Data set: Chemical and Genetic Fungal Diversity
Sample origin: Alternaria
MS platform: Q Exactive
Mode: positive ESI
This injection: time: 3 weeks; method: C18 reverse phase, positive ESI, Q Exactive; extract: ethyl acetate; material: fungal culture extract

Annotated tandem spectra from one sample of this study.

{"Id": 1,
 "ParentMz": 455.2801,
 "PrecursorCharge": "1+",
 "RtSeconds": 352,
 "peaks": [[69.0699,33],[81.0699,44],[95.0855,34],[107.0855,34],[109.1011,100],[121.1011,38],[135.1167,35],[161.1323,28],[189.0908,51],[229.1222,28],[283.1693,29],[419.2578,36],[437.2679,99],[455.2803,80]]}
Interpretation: Composition C28H39O5+; not identified further. Estimated probability 1.00.
Assigned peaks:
- 69.0699 = C5H9+
- 81.0699 = C6H9+
- 95.0855 = C7H11+
- 107.0855 = C8H11+
- 109.1011 = C8H13+
- 135.1167 = C10H15+
- 161.1323 = C12H17+
- 189.0908 = C12H13O2+
- 229.1222 = C15H17O2+
- 283.1693 = C19H23O2+
- 419.2578 = C28H35O3+
- 437.2679 = C28H37O4+
- 455.2803 = C28H39O5+ (precursor)

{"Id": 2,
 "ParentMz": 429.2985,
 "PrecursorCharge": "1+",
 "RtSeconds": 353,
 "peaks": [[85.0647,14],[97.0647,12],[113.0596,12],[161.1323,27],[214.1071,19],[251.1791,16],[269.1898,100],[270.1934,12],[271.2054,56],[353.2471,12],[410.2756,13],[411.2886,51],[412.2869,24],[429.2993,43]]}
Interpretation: Composition C27H41O4+; not identified further. Estimated probability 1.00.
Assigned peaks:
- 85.0647 = C5H9O+
- 97.0647 = C6H9O+
- 113.0596 = C6H9O2+
- 161.1323 = C12H17+
- 251.1791 = C19H23+
- 269.1898 = C19H25O+
- 271.2054 = C19H27O+
- 353.2471 = C24H33O2+
- 411.2886 = C27H39O3+
- 429.2993 = C27H41O4+ (precursor)

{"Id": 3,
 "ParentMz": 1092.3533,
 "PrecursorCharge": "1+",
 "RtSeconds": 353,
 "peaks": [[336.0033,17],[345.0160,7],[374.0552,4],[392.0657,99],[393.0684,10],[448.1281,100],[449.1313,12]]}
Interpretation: Unassigned.
